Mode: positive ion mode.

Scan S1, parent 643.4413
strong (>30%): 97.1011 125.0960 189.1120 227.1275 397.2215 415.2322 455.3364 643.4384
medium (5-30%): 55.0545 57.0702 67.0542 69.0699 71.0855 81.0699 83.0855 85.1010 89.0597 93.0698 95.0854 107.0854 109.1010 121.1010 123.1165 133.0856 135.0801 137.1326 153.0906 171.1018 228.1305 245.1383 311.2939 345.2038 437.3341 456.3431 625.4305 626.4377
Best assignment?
Ion formula probably C35H63O10+. Confidence 0.58. Observed at 515 s.
Peaks:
- 643.4384: precursor
- 625.4305: C35H61O9+ (H2O lost)
- 455.3364: C26H47O6+
- 415.2322: C21H35O8+
- 397.2215: C21H33O7+
- 311.2939: C20H39O2+
- 245.1383: C12H21O5+
- 227.1275: C12H19O4+
- 189.1120: C9H17O4+
- 171.1018: C9H15O3+
- 153.0906: C9H13O2+
- 137.1326: C10H17+
- 135.0801: C9H11O+
- 123.1165: C9H15+
- 109.1010: C8H13+
- 107.0854: C8H11+
- 97.1011: C7H13+
- 95.0854: C7H11+
- 93.0698: C7H9+
- 85.1010: C6H13+
- 83.0855: C6H11+
- 81.0699: C6H9+
- 71.0855: C5H11+
- 69.0699: C5H9+
- 67.0542: C5H7+
- 57.0702: C4H9+
- 55.0545: C4H7+

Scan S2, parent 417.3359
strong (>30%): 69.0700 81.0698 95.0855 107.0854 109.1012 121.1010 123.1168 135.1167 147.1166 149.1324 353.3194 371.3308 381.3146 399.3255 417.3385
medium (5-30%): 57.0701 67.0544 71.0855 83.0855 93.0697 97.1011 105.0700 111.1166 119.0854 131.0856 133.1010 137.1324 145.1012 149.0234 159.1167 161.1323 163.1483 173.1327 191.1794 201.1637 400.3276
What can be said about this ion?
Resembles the [M+H-H2O]+ spectrum of Deoxycholic acid (CC(CCC(=O)O)C1CCC2C3CCC4CC(O)CCC4(C)C3CC(O)C12C, m/z 375.2894); the precursor differs by +C3H6. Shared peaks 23, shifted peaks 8. Ion formula C27H45O3+. The scaffold is a hypothesis. Observed at 505 s.
Peaks:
- 417.3385: precursor
- 399.3255: C27H43O2+ (H2O lost)
- 381.3146: C27H41O+ (2 H2O lost)
- 353.3194: C26H41+ (CH2O2 + H2O lost)
- 201.1637: C15H21+
- 191.1794: C14H23+
- 173.1327: C13H17+
- 163.1483: C12H19+
- 161.1323: C12H17+
- 159.1167: C12H15+
- 149.1324: C11H17+
- 147.1166: C11H15+
- 145.1012: C11H13+
- 137.1324: C10H17+
- 135.1167: C10H15+
- 133.1010: C10H13+
- 131.0856: C10H11+
- 123.1168: C9H15+
- 119.0854: C9H11+
- 111.1166: C8H15+
- 109.1012: C8H13+
- 107.0854: C8H11+
- 105.0700: C8H9+
- 97.1011: C7H13+
- 95.0855: C7H11+
- 93.0697: C7H9+
- 83.0855: C6H11+
- 81.0698: C6H9+
- 69.0700: C5H9+
- 67.0544: C5H7+

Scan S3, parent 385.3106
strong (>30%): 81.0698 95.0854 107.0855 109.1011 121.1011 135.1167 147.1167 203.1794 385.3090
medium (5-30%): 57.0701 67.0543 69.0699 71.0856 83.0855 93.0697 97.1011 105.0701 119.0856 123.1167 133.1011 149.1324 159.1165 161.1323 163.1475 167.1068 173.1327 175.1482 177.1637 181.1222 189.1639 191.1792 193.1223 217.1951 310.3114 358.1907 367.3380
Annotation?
Ion formula C26H41O2+; adduct and structure open. Class: Steroids and steroid derivatives. Confidence 1.00. Observed at 489 s.
Peaks:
- 385.3090: precursor
- 217.1951: C16H25+
- 203.1794: C15H23+
- 193.1223: C12H17O2+
- 191.1792: C14H23+
- 189.1639: C14H21+
- 181.1222: C11H17O2+
- 177.1637: C13H21+
- 175.1482: C13H19+
- 173.1327: C13H17+
- 167.1068: C10H15O2+
- 163.1475: C12H19+
- 161.1323: C12H17+
- 159.1165: C12H15+
- 149.1324: C11H17+
- 147.1167: C11H15+
- 135.1167: C10H15+
- 133.1011: C10H13+
- 123.1167: C9H15+
- 119.0856: C9H11+
- 109.1011: C8H13+
- 107.0855: C8H11+
- 105.0701: C8H9+
- 97.1011: C7H13+
- 95.0854: C7H11+
- 93.0697: C7H9+
- 83.0855: C6H11+
- 81.0698: C6H9+
- 71.0856: C5H11+
- 69.0699: C5H9+
- 67.0543: C5H7+
- 57.0701: C4H9+

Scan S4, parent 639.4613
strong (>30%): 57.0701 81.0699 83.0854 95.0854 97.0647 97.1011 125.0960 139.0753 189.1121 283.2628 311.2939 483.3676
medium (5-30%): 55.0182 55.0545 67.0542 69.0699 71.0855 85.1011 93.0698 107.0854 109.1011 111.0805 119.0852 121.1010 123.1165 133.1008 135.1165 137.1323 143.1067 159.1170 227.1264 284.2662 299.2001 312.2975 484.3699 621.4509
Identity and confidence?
Ion C40H63O6+; neutral C40H62O6, RDBE 10; structure open. Observed at 518 s.
Peaks:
- 621.4509: C40H61O5+ (H2O lost)
- 483.3676: C28H51O6+
- 311.2939: C20H39O2+
- 299.2001: C20H27O2+
- 283.2628: C18H35O2+
- 189.1121: C9H17O4+
- 159.1170: C12H15+
- 143.1067: C8H15O2+
- 139.0753: C8H11O2+
- 137.1323: C10H17+
- 135.1165: C10H15+
- 133.1008: C10H13+
- 123.1165: C9H15+
- 119.0852: C9H11+
- 111.0805: C7H11O+
- 109.1011: C8H13+
- 107.0854: C8H11+
- 97.1011: C7H13+
- 97.0647: C6H9O+
- 95.0854: C7H11+
- 93.0698: C7H9+
- 85.1011: C6H13+
- 83.0854: C6H11+
- 81.0699: C6H9+
- 71.0855: C5H11+
- 69.0699: C5H9+
- 67.0542: C5H7+
- 57.0701: C4H9+
- 55.0545: C4H7+
- 55.0182: C3H3O+

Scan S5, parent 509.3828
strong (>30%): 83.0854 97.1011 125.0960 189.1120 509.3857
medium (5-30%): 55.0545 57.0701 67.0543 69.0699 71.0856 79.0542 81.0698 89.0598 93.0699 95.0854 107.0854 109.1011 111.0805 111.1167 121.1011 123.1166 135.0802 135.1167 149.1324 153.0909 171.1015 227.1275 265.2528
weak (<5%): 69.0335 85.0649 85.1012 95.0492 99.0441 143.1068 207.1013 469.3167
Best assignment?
Ion formula probably C30H53O6+. Confidence 0.59. Observed at 521 s.
Peaks:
- 509.3857: precursor
- 265.2528: C18H33O+
- 227.1275: C12H19O4+
- 207.1013: C12H15O3+
- 189.1120: C9H17O4+
- 171.1015: C9H15O3+
- 153.0909: C9H13O2+
- 149.1324: C11H17+
- 143.1068: C8H15O2+
- 135.1167: C10H15+
- 135.0802: C9H11O+
- 123.1166: C9H15+
- 111.1167: C8H15+
- 111.0805: C7H11O+
- 109.1011: C8H13+
- 107.0854: C8H11+
- 99.0441: C5H7O2+
- 97.1011: C7H13+
- 95.0854: C7H11+
- 95.0492: C6H7O+
- 93.0699: C7H9+
- 85.1012: C6H13+
- 85.0649: C5H9O+
- 83.0854: C6H11+
- 81.0698: C6H9+
- 79.0542: C6H7+
- 71.0856: C5H11+
- 69.0699: C5H9+
- 69.0335: C4H5O+
- 67.0543: C5H7+
- 57.0701: C4H9+
- 55.0545: C4H7+

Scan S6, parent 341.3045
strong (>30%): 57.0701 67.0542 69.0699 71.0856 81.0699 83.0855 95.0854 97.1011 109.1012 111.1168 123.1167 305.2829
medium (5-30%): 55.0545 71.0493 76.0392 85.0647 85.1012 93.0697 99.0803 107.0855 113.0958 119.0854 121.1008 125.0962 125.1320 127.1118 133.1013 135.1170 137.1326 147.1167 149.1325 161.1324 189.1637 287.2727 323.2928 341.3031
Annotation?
Ion formula C21H41O3+; adduct and structure open. Confidence 1.00. Observed at 491 s.
Peaks:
- 341.3031: precursor
- 305.2829: C21H37O+ (2 H2O lost)
- 287.2727: C21H35+ (3 H2O lost)
- 161.1324: C12H17+
- 149.1325: C11H17+
- 147.1167: C11H15+
- 137.1326: C10H17+
- 135.1170: C10H15+
- 133.1013: C10H13+
- 127.1118: C8H15O+
- 125.1320: C9H17+
- 123.1167: C9H15+
- 119.0854: C9H11+
- 113.0958: C7H13O+
- 111.1168: C8H15+
- 109.1012: C8H13+
- 107.0855: C8H11+
- 99.0803: C6H11O+
- 97.1011: C7H13+
- 95.0854: C7H11+
- 93.0697: C7H9+
- 85.1012: C6H13+
- 85.0647: C5H9O+
- 83.0855: C6H11+
- 81.0699: C6H9+
- 71.0856: C5H11+
- 71.0493: C4H7O+
- 69.0699: C5H9+
- 67.0542: C5H7+
- 57.0701: C4H9+
- 55.0545: C4H7+

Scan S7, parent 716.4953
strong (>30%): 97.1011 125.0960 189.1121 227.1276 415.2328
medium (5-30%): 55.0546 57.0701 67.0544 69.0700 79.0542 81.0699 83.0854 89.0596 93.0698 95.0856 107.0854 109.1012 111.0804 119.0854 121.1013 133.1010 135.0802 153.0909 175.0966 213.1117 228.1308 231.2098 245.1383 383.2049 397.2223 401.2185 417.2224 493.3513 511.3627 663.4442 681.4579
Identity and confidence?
Ion C38H70NO11+, likely [M+NH4]+ of C38H66O11; structure open. Confidence 0.91. Observed at 491 s.
Peaks:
- 681.4579: C38H65O10+ (H2O + NH3 lost)
- 663.4442: C38H63O9+ (2 H2O + NH3 lost)
- 511.3627: C29H51O7+
- 493.3513: C29H49O6+
- 415.2328: C21H35O8+
- 397.2223: C21H33O7+
- 383.2049: C20H31O7+
- 245.1383: C12H21O5+
- 231.2098: C17H27+
- 227.1276: C12H19O4+
- 213.1117: C11H17O4+
- 189.1121: C9H17O4+
- 175.0966: C8H15O4+
- 153.0909: C9H13O2+
- 135.0802: C9H11O+
- 133.1010: C10H13+
- 119.0854: C9H11+
- 111.0804: C7H11O+
- 109.1012: C8H13+
- 107.0854: C8H11+
- 97.1011: C7H13+
- 95.0856: C7H11+
- 93.0698: C7H9+
- 83.0854: C6H11+
- 81.0699: C6H9+
- 79.0542: C6H7+
- 69.0700: C5H9+
- 67.0544: C5H7+
- 57.0701: C4H9+
- 55.0546: C4H7+

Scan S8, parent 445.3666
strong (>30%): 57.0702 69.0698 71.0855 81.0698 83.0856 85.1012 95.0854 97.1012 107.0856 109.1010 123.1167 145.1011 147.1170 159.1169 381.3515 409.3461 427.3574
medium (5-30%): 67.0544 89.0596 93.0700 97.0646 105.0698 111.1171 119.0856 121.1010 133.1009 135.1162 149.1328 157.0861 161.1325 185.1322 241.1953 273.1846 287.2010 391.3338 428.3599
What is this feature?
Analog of Cholestan-3-One (CC(C)CCCC(C)C1CCC2C3CCC4CC(=O)CCC4(C)C3CCC12C); mass difference +58.0055, +C2H2O2. (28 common, 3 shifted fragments) That gives C29H48O3 ([M+H]+). The scaffold is a hypothesis. Observed at 552 s.
Peaks:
- 273.1846: C18H25O2+
- 161.1325: C12H17+
- 159.1169: C12H15+
- 157.0861: C8H13O3+
- 149.1328: C11H17+
- 147.1170: C11H15+
- 145.1011: C11H13+
- 135.1162: C10H15+
- 133.1009: C10H13+
- 123.1167: C9H15+
- 119.0856: C9H11+
- 111.1171: C8H15+
- 109.1010: C8H13+
- 107.0856: C8H11+
- 105.0698: C8H9+
- 97.1012: C7H13+
- 95.0854: C7H11+
- 93.0700: C7H9+
- 85.1012: C6H13+
- 83.0856: C6H11+
- 81.0698: C6H9+
- 71.0855: C5H11+
- 69.0698: C5H9+
- 67.0544: C5H7+
- 57.0702: C4H9+

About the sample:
Source given for the study: built environment
Mass spectrometer: Q Exactive
Study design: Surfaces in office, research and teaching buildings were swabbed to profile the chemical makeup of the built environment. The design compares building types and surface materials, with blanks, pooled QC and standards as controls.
Material: metal surface swab
Surface location: water_fountain
Extract: 50% ethanol
Method: C18 positive ESI Q Exactive Plus
Setting: research building
Project: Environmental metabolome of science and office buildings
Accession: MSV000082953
